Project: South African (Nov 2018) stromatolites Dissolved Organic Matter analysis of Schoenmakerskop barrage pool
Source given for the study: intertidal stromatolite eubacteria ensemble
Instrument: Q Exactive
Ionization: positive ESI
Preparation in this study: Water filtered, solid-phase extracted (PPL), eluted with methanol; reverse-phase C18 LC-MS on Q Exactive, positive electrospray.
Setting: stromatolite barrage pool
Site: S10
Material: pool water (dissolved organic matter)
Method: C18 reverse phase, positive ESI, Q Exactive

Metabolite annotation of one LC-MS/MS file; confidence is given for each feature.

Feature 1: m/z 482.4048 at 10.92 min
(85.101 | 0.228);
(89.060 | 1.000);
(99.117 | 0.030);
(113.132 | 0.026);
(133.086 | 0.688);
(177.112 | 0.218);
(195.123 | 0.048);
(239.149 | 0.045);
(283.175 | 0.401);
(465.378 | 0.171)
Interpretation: Likely formula C25H52O7 ([M+NH4]+, ion C25H56NO7+). Class: Organooxygen compounds.
Chance of each structure for C25H52O7 [M+NH4]+: CCCCCCCCCCCCCOCCOCCOCCOCCOCCOCCO (0.30) | CC(C)CCCCCCCCCCOCCOCCOCCOCCOCCOCCO (0.09) | something else (0.61)
Peak assignments: m/z 465.378 C25H53O7+ | m/z 283.175 C12H27O7+ | m/z 239.149 C10H23O6+ | m/z 195.123 C8H19O5+ | m/z 85.101 C6H13+

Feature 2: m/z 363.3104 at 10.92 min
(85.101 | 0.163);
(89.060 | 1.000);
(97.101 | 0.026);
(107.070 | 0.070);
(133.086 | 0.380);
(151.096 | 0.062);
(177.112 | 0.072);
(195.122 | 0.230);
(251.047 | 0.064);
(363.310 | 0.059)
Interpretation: Ion formula C20H43O5+; adduct and structure open. Class: Organooxygen compounds.
Peak assignments: m/z 363.310 C20H43O5+ precursor | m/z 195.122 C8H19O5+ | m/z 151.096 C6H15O4+ | m/z 107.070 C4H11O3+ | m/z 85.101 C6H13+

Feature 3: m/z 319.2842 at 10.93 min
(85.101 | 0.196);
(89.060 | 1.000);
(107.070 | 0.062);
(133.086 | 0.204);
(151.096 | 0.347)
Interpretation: Triethylene Glycol Monododecyl Ether, C18H38O4, [M+H]+, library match (level 2). SMILES O(CCOCCO)CCOCCCCCCCCCCCC Chain isomers are possible.
Peak assignments: m/z 151.096 C6H15O4+ | m/z 107.070 C4H11O3+ | m/z 85.101 C6H13+

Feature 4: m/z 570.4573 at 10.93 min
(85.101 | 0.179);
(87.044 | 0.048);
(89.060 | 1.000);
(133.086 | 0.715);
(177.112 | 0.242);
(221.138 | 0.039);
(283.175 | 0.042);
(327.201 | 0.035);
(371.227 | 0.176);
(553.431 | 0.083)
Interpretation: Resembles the [M+NH4]+ spectrum of Polidocanol (CCCCCCCCCCCCOCCOCCOCCOCCOCCOCCOCCOCCOCCO, m/z 600.4681); the precursor differs by -CH2O. That gives C29H60O9 ([M+NH4]+). The scaffold is a hypothesis.
Peak assignments: m/z 553.431 C29H61O9+ | m/z 371.227 C16H35O9+ | m/z 327.201 C14H31O8+ | m/z 283.175 C12H27O7+ | m/z 221.138 C10H21O5+ | m/z 177.112 C8H17O4+ | m/z 133.086 C6H13O3+ | m/z 89.060 C4H9O2+ | m/z 87.044 C4H7O2+ | m/z 85.101 C6H13+

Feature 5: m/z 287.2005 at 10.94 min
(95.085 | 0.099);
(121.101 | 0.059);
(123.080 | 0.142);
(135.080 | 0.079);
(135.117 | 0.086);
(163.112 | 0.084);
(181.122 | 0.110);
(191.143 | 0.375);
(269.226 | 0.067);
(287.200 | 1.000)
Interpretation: Ion formula C19H27O2+; adduct and structure open.
Peak assignments: m/z 287.200 C19H27O2+ precursor | m/z 191.143 C13H19O+ | m/z 181.122 C11H17O2+ | m/z 163.112 C11H15O+ | m/z 135.117 C10H15+ | m/z 135.080 C9H11O+ | m/z 123.080 C8H11O+ | m/z 95.085 C7H11+

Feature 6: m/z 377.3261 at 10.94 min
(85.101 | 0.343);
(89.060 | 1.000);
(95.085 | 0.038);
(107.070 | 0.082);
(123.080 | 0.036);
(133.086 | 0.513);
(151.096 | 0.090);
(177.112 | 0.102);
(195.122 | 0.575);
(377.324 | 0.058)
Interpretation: Ion formula C21H45O5+; adduct and structure open. Class: Organooxygen compounds.
Peak assignments: m/z 377.324 C21H45O5+ precursor | m/z 195.122 C8H19O5+ | m/z 151.096 C6H15O4+ | m/z 107.070 C4H11O3+ | m/z 85.101 C6H13+

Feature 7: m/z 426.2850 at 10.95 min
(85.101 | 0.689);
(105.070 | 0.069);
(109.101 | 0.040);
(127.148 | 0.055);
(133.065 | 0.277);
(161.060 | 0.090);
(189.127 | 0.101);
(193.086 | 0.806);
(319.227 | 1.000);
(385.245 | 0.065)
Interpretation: Ion formula C23H40NO6+; adduct and structure open.
Peak assignments: m/z 319.227 C20H31O3+ | m/z 193.086 C11H13O3+ | m/z 189.127 C13H17O+ | m/z 161.060 C10H9O2+ | m/z 133.065 C9H9O+ | m/z 127.148 C9H19+ | m/z 105.070 C8H9+ | m/z 85.101 C6H13+

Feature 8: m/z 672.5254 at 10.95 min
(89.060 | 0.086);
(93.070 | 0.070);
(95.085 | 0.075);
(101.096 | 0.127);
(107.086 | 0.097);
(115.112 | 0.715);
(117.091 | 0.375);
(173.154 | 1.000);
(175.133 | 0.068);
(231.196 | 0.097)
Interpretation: Likely formula C34H70O11 ([M+NH4]+, ion C34H74NO11+). Class: Organooxygen compounds.
Chance of each structure for C34H70O11 [M+NH4]+: CCCCOC(C)COC(C)COC(C)COC(C)COC(C)COC(C)COC(C)COC(C)COC(C)COC(C)CO (0.15) | CCCCOCC(C)OCC(C)OCC(C)OCC(C)OCC(C)OCC(C)OCC(C)OCC(C)OCC(C)OCC(C)O (in silico) (0.12) | something else (0.73)
Peak assignments: m/z 231.196 C13H27O3+ | m/z 175.133 C9H19O3+ | m/z 173.154 C10H21O2+ | m/z 117.091 C6H13O2+ | m/z 115.112 C7H15O+ | m/z 107.086 C8H11+ | m/z 101.096 C6H13O+ | m/z 95.085 C7H11+ | m/z 93.070 C7H9+ | m/z 89.060 C4H9O2+

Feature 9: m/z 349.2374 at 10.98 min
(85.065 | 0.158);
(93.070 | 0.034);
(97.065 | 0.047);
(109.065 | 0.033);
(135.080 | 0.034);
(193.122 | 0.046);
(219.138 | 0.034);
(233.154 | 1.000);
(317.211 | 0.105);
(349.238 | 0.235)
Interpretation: Ion formula C21H33O4+; adduct and structure open.
Peak assignments: m/z 349.238 C21H33O4+ precursor | m/z 317.211 C20H29O3+ | m/z 233.154 C15H21O2+ | m/z 193.122 C12H17O2+ | m/z 97.065 C6H9O+ | m/z 85.065 C5H9O+

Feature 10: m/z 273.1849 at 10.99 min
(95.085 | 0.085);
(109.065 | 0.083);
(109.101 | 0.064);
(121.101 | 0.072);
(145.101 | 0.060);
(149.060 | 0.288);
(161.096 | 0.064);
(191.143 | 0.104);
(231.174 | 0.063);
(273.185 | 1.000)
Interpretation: Ion formula C18H25O2+; adduct and structure open.
Peak assignments: m/z 273.185 C18H25O2+ precursor | m/z 231.174 C16H23O+ | m/z 191.143 C13H19O+ | m/z 161.096 C11H13O+ | m/z 149.060 C9H9O2+ | m/z 145.101 C11H13+ | m/z 109.101 C8H13+ | m/z 109.065 C7H9O+ | m/z 95.085 C7H11+

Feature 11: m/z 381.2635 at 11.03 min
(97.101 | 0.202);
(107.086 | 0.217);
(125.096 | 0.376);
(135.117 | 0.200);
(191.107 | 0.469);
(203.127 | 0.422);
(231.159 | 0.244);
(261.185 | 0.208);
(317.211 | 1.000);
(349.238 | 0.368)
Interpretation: Ion formula C22H37O5+; adduct and structure open.
Peak assignments: m/z 349.238 C21H33O4+ | m/z 317.211 C20H29O3+ | m/z 261.185 C17H25O2+ | m/z 231.159 C12H23O4+ | m/z 203.127 C10H19O4+ | m/z 191.107 C12H15O2+ | m/z 135.117 C10H15+ | m/z 125.096 C8H13O+ | m/z 107.086 C8H11+ | m/z 97.101 C7H13+

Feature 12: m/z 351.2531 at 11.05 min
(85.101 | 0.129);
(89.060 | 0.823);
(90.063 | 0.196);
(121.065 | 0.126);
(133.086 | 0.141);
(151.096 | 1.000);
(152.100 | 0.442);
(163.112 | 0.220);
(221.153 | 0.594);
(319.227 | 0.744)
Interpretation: Likely formula C21H34O4 ([M+H]+, ion C21H35O4+).
Peak assignments: m/z 319.227 C20H31O3+ | m/z 221.153 C14H21O2+ | m/z 163.112 C11H15O+ | m/z 151.096 C6H15O4+ | m/z 121.065 C8H9O+ | m/z 85.101 C6H13+

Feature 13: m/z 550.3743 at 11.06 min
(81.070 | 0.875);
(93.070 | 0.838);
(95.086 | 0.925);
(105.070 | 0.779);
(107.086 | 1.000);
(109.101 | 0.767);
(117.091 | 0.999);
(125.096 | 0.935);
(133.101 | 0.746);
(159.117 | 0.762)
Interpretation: Ion formula C31H52NO7+; adduct and structure open.
Peak assignments: m/z 159.117 C12H15+ | m/z 133.101 C10H13+ | m/z 125.096 C8H13O+ | m/z 117.091 C6H13O2+ | m/z 109.101 C8H13+ | m/z 107.086 C8H11+ | m/z 105.070 C8H9+ | m/z 95.086 C7H11+ | m/z 93.070 C7H9+ | m/z 81.070 C6H9+

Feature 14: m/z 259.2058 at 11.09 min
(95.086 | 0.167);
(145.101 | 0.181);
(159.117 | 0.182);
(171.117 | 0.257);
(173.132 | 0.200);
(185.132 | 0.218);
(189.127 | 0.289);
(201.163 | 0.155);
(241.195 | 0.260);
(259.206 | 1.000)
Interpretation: Ion formula C18H27O+; adduct and structure open.
Peak assignments: m/z 259.206 C18H27O+ precursor | m/z 241.195 C18H25+ | m/z 201.163 C15H21+ | m/z 189.127 C13H17O+ | m/z 185.132 C14H17+ | m/z 173.132 C13H17+ | m/z 171.117 C13H15+ | m/z 159.117 C12H15+ | m/z 145.101 C11H13+ | m/z 95.086 C7H11+

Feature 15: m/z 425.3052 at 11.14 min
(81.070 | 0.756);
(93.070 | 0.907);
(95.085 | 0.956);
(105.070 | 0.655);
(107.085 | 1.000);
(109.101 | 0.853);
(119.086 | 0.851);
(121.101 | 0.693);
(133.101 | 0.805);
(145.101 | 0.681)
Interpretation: Not annotated.

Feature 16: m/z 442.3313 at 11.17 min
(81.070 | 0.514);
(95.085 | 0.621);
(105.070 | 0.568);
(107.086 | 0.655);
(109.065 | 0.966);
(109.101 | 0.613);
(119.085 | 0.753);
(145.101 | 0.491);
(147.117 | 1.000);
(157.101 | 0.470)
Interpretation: Ion formula C28H44NO3+; adduct and structure open.
Peak assignments: m/z 157.101 C12H13+ | m/z 147.117 C11H15+ | m/z 145.101 C11H13+ | m/z 119.085 C9H11+ | m/z 109.101 C8H13+ | m/z 109.065 C7H9O+ | m/z 107.086 C8H11+ | m/z 105.070 C8H9+ | m/z 95.085 C7H11+ | m/z 81.070 C6H9+

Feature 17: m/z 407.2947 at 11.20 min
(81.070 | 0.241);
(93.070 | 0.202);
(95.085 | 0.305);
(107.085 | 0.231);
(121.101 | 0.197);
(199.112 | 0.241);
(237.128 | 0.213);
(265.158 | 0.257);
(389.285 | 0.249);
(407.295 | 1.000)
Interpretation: Ion formula C28H39O2+; adduct and structure open.
Peak assignments: m/z 407.295 C28H39O2+ precursor | m/z 389.285 C28H37O+ | m/z 265.158 C19H21O+ | m/z 237.128 C17H17O+ | m/z 199.112 C14H15O+ | m/z 107.085 C8H11+ | m/z 95.085 C7H11+ | m/z 93.070 C7H9+ | m/z 81.070 C6H9+

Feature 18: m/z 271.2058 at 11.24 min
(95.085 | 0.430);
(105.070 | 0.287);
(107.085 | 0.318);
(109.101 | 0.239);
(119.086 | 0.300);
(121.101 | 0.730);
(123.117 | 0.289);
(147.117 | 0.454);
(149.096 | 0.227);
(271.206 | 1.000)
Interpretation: Ion formula C19H27O+; adduct and structure open.
Peak assignments: m/z 271.206 C19H27O+ precursor | m/z 149.096 C10H13O+ | m/z 147.117 C11H15+ | m/z 123.117 C9H15+ | m/z 119.086 C9H11+ | m/z 109.101 C8H13+ | m/z 107.085 C8H11+ | m/z 105.070 C8H9+ | m/z 95.085 C7H11+

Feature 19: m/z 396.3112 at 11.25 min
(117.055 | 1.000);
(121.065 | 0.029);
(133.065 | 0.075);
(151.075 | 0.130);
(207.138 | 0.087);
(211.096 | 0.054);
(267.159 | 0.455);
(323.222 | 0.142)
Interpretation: Ion formula C23H42NO4+; adduct and structure open. Class: Benzene and substituted derivatives.
Peak assignments: m/z 323.222 C19H31O4+ | m/z 267.159 C15H23O4+ | m/z 211.096 C11H15O4+ | m/z 207.138 C13H19O2+ | m/z 151.075 C9H11O2+ | m/z 133.065 C9H9O+ | m/z 117.055 C5H9O3+

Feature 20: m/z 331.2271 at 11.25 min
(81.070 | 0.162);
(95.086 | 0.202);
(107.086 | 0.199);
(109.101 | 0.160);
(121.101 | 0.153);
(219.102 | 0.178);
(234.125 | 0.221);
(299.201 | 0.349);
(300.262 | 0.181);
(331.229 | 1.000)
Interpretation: No annotation.

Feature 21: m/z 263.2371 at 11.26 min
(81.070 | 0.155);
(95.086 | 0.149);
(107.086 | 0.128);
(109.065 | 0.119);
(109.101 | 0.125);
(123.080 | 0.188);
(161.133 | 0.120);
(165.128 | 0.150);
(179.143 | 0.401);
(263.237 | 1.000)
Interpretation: Ion formula C18H31O+; adduct and structure open.
Peak assignments: m/z 263.237 C18H31O+ precursor | m/z 179.143 C12H19O+ | m/z 165.128 C11H17O+ | m/z 161.133 C12H17+ | m/z 123.080 C8H11O+ | m/z 109.101 C8H13+ | m/z 109.065 C7H9O+ | m/z 107.086 C8H11+ | m/z 95.086 C7H11+ | m/z 81.070 C6H9+

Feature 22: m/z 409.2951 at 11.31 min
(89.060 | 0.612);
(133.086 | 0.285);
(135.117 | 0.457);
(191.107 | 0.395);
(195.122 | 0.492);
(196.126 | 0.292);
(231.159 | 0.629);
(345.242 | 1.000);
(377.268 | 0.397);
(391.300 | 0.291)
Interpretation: Likely formula C24H40O5 ([M+H]+, ion C24H41O5+).
Peak assignments: m/z 377.268 C23H37O4+ | m/z 345.242 C22H33O3+ | m/z 231.159 C12H23O4+ | m/z 195.122 C8H19O5+ | m/z 191.107 C12H15O2+ | m/z 135.117 C10H15+

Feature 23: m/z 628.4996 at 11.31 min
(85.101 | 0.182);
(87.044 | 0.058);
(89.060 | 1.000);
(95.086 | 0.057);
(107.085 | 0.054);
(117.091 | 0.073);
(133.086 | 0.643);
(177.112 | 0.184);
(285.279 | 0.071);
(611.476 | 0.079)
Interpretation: Likely formula C32H66O10 ([M+NH4]+, ion C32H70NO10+). Class: Organooxygen compounds.
Chance of each structure for C32H66O10 [M+NH4]+: CCCCCCCCCCCCCCOCCOCCOCCOCCOCCOCCOCCOCCOCCO (0.50) | something else (0.50)
Peak assignments: m/z 285.279 C18H37O2+ | m/z 177.112 C8H17O4+ | m/z 133.086 C6H13O3+ | m/z 117.091 C6H13O2+ | m/z 107.085 C8H11+ | m/z 95.086 C7H11+ | m/z 89.060 C4H9O2+ | m/z 87.044 C4H7O2+ | m/z 85.101 C6H13+

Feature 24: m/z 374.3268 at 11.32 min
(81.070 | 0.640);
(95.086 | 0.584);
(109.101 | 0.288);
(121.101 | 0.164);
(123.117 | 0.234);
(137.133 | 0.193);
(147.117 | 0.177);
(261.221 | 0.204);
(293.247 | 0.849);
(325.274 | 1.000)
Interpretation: Likely formula C21H40O4 ([M+NH4]+, ion C21H44NO4+). Class: Fatty Acyls.
Peak assignments: m/z 325.274 C20H37O3+ | m/z 293.247 C19H33O2+ | m/z 261.221 C18H29O+ | m/z 147.117 C11H15+ | m/z 137.133 C10H17+ | m/z 123.117 C9H15+ | m/z 109.101 C8H13+ | m/z 95.086 C7H11+ | m/z 81.070 C6H9+

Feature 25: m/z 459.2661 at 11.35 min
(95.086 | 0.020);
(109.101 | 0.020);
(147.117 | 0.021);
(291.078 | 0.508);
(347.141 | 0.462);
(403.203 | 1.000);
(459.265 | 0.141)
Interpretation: Ion formula C29H40KO2+; adduct and structure open. This ion alone may not settle the call.
Peak assignments: m/z 459.265 C29H40KO2+ precursor | m/z 403.203 C25H32KO2+ | m/z 347.141 C21H24KO2+ | m/z 291.078 C17H16KO2+

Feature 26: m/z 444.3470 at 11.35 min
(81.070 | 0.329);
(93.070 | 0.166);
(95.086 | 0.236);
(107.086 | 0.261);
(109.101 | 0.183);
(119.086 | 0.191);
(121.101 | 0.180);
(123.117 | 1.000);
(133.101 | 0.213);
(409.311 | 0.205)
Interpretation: Ion formula C28H46NO3+; adduct and structure open.
Peak assignments: m/z 409.311 C28H41O2+ | m/z 133.101 C10H13+ | m/z 123.117 C9H15+ | m/z 119.086 C9H11+ | m/z 109.101 C8H13+ | m/z 107.086 C8H11+ | m/z 95.086 C7H11+ | m/z 93.070 C7H9+ | m/z 81.070 C6H9+

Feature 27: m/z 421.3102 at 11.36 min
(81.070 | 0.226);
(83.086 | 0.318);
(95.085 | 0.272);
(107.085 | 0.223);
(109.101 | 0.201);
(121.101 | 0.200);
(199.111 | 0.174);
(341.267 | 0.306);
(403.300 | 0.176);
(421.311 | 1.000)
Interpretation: Ion formula C29H41O2+; adduct and structure open.
Peak assignments: m/z 421.311 C29H41O2+ precursor | m/z 403.300 C29H39O+ | m/z 199.111 C14H15O+ | m/z 109.101 C8H13+ | m/z 107.085 C8H11+ | m/z 95.085 C7H11+ | m/z 83.086 C6H11+ | m/z 81.070 C6H9+

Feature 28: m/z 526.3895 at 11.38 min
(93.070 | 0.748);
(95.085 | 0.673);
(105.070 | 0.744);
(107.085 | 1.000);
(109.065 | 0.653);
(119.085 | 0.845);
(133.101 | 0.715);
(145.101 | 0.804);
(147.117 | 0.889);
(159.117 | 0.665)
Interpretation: Ion formula C33H52NO4+; adduct and structure open.
Peak assignments: m/z 159.117 C12H15+ | m/z 147.117 C11H15+ | m/z 145.101 C11H13+ | m/z 133.101 C10H13+ | m/z 119.085 C9H11+ | m/z 109.065 C7H9O+ | m/z 107.085 C8H11+ | m/z 105.070 C8H9+ | m/z 95.085 C7H11+ | m/z 93.070 C7H9+

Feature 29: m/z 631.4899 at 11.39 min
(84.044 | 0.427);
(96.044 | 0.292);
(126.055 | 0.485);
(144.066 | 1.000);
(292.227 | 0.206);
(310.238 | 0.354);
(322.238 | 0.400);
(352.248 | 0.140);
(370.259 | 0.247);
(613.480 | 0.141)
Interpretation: Likely formula C34H66N2O8 ([M+H]+, ion C34H67N2O8+).
Chance of each structure for C34H66N2O8 [M+H]+: CCCCCCCCCCCC(O)CC(=O)NC(C=O)C(NC(=O)CC(O)CCCCCCCCCCC)C(O)C(O)CO (0.15) | CCCCCCCCCCCC(O)CC(=O)NC1C(O)OC(CO)C(O)C1NC(=O)CC(O)CCCCCCCCCCC (in silico) (0.06) | something else (0.79)
Peak assignments: m/z 613.480 C34H65N2O7+ | m/z 370.259 C20H36NO5+ | m/z 322.238 C19H32NO3+ | m/z 310.238 C18H32NO3+ | m/z 292.227 C18H30NO2+ | m/z 144.066 C6H10NO3+ | m/z 126.055 C6H8NO2+ | m/z 96.044 C5H6NO+ | m/z 84.044 C4H6NO+

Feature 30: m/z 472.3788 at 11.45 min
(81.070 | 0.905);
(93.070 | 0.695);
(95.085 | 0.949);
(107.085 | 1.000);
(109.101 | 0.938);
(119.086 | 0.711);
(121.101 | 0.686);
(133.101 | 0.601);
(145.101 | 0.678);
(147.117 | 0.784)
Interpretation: Ion formula C30H50NO3+; adduct and structure open.
Peak assignments: m/z 147.117 C11H15+ | m/z 145.101 C11H13+ | m/z 133.101 C10H13+ | m/z 119.086 C9H11+ | m/z 109.101 C8H13+ | m/z 107.085 C8H11+ | m/z 95.085 C7H11+ | m/z 93.070 C7H9+ | m/z 81.070 C6H9+

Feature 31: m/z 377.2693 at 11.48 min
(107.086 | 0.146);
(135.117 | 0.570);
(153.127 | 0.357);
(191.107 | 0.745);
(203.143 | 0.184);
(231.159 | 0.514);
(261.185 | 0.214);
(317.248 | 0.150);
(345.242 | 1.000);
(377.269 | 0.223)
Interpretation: Ion formula C23H37O4+; adduct and structure open.
Peak assignments: m/z 377.269 C23H37O4+ precursor | m/z 345.242 C22H33O3+ | m/z 317.248 C21H33O2+ | m/z 261.185 C17H25O2+ | m/z 231.159 C12H23O4+ | m/z 203.143 C14H19O+ | m/z 191.107 C12H15O2+ | m/z 153.127 C10H17O+ | m/z 135.117 C10H15+ | m/z 107.086 C8H11+

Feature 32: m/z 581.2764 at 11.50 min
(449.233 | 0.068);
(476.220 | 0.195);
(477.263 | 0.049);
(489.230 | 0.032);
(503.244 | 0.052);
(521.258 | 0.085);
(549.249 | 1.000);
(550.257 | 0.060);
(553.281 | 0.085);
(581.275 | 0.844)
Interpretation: Likely formula C34H36N4O5 ([M+H]+, ion C34H37N4O5+). Class: Tetrapyrroles and derivatives.
Chance of each structure for C34H36N4O5 [M+H]+: C=CC1=C(C)c2cc3nc(c4c5[nH]c(cc6[nH]c(cc1n2)C(C)C6CC)c(C)c5C(=O)OC4=O)C(CCC(=O)OC)C3C (0.33) | something else (0.67)
Peak assignments: m/z 581.275 C34H37N4O5+ precursor | m/z 553.281 C33H37N4O4+ | m/z 549.249 C33H33N4O4+ | m/z 503.244 C32H31N4O2+ | m/z 476.220 C30H28N4O2+•

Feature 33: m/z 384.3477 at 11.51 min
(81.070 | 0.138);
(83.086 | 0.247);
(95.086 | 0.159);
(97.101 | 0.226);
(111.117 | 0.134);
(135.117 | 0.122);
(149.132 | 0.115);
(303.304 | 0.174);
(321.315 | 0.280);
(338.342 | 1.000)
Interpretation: Likely formula C23H45NO3 ([M+H]+, ion C23H46NO3+).
Chance of each structure for C23H45NO3 [M+H]+: 23-amino-23-oxotricosanoic acid, NC(=O)CCCCCCCCCCCCCCCCCCCCCC(=O)O (0.14) | something else (0.86)
Peak assignments: m/z 338.342 C22H44NO+ | m/z 321.315 C22H41O+ | m/z 303.304 C22H39+ | m/z 149.132 C11H17+ | m/z 135.117 C10H15+ | m/z 111.117 C8H15+ | m/z 97.101 C7H13+ | m/z 95.086 C7H11+ | m/z 83.086 C6H11+ | m/z 81.070 C6H9+

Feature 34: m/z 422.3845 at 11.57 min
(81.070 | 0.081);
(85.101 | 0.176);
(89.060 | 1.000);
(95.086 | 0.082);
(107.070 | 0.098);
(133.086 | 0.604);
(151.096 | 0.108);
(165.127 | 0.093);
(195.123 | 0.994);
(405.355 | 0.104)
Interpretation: Likely formula C23H48O5 ([M+NH4]+, ion C23H52NO5+). Class: Organooxygen compounds.
Chance of each structure for C23H48O5 [M+NH4]+: 2-[2-[2-(2-pentadecoxyethoxy)ethoxy]ethoxy]ethanol, CCCCCCCCCCCCCCCOCCOCCOCCOCCO (0.52) | something else (0.48)
Peak assignments: m/z 195.123 C8H19O5+ | m/z 165.127 C11H17O+ | m/z 151.096 C6H15O4+ | m/z 107.070 C4H11O3+ | m/z 95.086 C7H11+ | m/z 85.101 C6H13+ | m/z 81.070 C6H9+

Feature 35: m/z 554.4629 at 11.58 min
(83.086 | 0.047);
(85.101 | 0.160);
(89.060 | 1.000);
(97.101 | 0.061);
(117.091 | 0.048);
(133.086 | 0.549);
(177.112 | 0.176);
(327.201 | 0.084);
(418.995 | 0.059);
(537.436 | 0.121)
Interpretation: Likely formula C29H60O8 ([M+NH4]+, ion C29H64NO8+). Class: Organooxygen compounds.
Chance of each structure for C29H60O8 [M+NH4]+: CCCCCCCCCCCCCCCOCCOCCOCCOCCOCCOCCOCCO (0.48) | something else (0.52)
Peak assignments: m/z 537.436 C29H61O8+ | m/z 327.201 C14H31O8+ | m/z 117.091 C6H13O2+ | m/z 97.101 C7H13+ | m/z 85.101 C6H13+ | m/z 83.086 C6H11+

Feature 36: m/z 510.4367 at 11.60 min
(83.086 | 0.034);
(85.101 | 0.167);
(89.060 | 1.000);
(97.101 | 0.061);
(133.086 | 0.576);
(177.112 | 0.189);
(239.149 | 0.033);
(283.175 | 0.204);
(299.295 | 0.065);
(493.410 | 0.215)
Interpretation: Likely formula C27H56O7 ([M+NH4]+, ion C27H60NO7+). Class: Organooxygen compounds.
Chance of each structure for C27H56O7 [M+NH4]+: CCCCCCCCCCCCCCCOCCOCCOCCOCCOCCOCCO (0.50) | something else (0.50)
Peak assignments: m/z 493.410 C27H57O7+ | m/z 283.175 C12H27O7+ | m/z 97.101 C7H13+ | m/z 85.101 C6H13+

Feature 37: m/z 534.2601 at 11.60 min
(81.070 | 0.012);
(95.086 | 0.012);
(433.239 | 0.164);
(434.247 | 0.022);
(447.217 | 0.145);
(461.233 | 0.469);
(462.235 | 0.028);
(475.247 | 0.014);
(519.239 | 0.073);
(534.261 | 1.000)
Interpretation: Unknown.

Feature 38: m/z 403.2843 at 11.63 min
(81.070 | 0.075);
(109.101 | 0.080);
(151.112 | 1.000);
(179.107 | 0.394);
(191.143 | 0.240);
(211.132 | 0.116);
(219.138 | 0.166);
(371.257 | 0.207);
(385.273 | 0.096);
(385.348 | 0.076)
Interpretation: Ion formula C25H39O4+; adduct and structure open.
Peak assignments: m/z 385.273 C25H37O3+ | m/z 371.257 C24H35O3+ | m/z 219.138 C14H19O2+ | m/z 211.132 C12H19O3+ | m/z 191.143 C13H19O+ | m/z 179.107 C11H15O2+ | m/z 151.112 C10H15O+ | m/z 109.101 C8H13+ | m/z 81.070 C6H9+
